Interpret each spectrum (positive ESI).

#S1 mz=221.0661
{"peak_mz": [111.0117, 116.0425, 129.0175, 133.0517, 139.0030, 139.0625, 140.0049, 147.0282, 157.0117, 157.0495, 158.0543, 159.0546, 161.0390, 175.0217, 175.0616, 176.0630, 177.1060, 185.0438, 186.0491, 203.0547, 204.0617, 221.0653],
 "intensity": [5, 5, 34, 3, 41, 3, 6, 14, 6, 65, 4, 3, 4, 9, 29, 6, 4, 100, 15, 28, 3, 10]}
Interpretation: Ion C8H13O7+, likely [M+H]+ of C8H12O7; structure open. Retention 98 s.
Peak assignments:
- 221.0653 C8H13O7+ precursor
- 203.0547 C8H11O6+ loss of H2O
- 185.0438 C8H9O5+ loss of 2 H2O
- 157.0495 C7H9O4+ loss of CH2O2 + H2O
- 147.0282 C5H7O5+ loss of C3H6O2
- 129.0175 C5H5O4+ loss of C3H8O3

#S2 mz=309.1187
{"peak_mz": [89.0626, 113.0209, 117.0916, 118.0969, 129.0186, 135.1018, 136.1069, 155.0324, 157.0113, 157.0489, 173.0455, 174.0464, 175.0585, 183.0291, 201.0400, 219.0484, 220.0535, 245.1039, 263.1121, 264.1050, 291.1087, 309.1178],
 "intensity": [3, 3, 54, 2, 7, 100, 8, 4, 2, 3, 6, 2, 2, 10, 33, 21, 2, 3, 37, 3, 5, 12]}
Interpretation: Ion C12H21O9+, likely [M+H]+ of C12H20O9; structure open. Retention 150 s.
Peak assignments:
- 309.1178 C12H21O9+ precursor
- 291.1087 C12H19O8+ loss of H2O
- 263.1121 C11H19O7+ loss of CH2O2
- 219.0484 C8H11O7+ loss of C4H10O2
- 173.0455 C7H9O5+
- 135.1018 C6H15O3+
- 129.0186 C5H5O4+
- 117.0916 C6H13O2+
Structure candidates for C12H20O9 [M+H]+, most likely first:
- CCOCCOCCOC(=O)CC(O)(CC(=O)O)C(=O)O (in silico), p=0.20
- CCOCCOCCOC(CC(=O)O)(CC(=O)O)C(=O)O, p=0.04
- none of these, p=0.76

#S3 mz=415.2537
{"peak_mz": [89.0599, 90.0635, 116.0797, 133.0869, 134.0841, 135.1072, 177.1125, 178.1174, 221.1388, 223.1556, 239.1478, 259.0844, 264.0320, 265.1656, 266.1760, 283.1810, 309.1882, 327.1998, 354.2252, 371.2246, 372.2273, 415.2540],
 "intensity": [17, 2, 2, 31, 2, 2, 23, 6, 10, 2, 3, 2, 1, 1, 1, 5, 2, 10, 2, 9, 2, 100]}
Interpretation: Ion formula C18H39O10+; adduct and structure open. May be an in-source fragment. Retention 164 s.
Peak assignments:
- 415.2540 C18H39O10+ precursor
- 327.1998 C14H31O8+ loss of C4H8O2
- 265.1656 C12H25O6+
- 239.1478 C10H23O6+
- 223.1556 C10H23O5+
- 221.1388 C10H21O5+
- 177.1125 C8H17O4+
- 133.0869 C6H13O3+
- 89.0599 C4H9O2+

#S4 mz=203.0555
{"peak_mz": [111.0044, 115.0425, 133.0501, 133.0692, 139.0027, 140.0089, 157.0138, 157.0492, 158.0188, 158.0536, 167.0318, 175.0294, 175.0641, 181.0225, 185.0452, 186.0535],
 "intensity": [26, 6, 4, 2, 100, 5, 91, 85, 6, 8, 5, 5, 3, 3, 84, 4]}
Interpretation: Ion formula C8H11O6+; adduct and structure open. Retention 170 s.
Peak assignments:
- 185.0452 C8H9O5+ loss of H2O
- 157.0492 C7H9O4+ loss of CH2O2
- 157.0138 C6H5O5+ loss of C2H6O

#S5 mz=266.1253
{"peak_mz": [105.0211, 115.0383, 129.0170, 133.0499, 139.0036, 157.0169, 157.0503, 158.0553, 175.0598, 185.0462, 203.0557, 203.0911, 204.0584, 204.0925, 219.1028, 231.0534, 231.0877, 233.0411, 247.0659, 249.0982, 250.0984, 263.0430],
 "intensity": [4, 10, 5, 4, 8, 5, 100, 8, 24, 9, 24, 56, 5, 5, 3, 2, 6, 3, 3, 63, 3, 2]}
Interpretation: Ion C10H20NO7+, likely [M+NH4]+ of C10H16O7; structure open. Retention 172 s.
Peak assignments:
- 249.0982 C10H17O7+ loss of NH3
- 231.0877 C10H15O6+ loss of H2O + NH3
- 203.0911 C9H15O5+ loss of CH5NO2
- 203.0557 C8H11O6+ loss of C2H9NO
- 175.0598 C7H11O5+ loss of C3H9NO2
- 157.0503 C7H9O4+
- 115.0383 C5H7O3+
Structure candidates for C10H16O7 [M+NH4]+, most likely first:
- CCOC(=O)CC(O)(CC(=O)OCC)C(=O)O, p=0.16
- 5-ethoxy-3-ethoxycarbonyl-3-hydroxy-5-oxopentanoic acid, CCOC(=O)CC(O)(CC(=O)O)C(=O)OCC, p=0.16
- 3-ethoxy-3-ethoxycarbonylpentanedioic acid, CCOC(=O)C(CC(=O)O)(CC(=O)O)OCC, p=0.03
- none of these, p=0.65

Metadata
Organism: Homo sapiens
Instrument: maXis
Preparation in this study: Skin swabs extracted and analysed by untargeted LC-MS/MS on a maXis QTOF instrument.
This injection: material: skin swab; clinical group: psoriasis
Study: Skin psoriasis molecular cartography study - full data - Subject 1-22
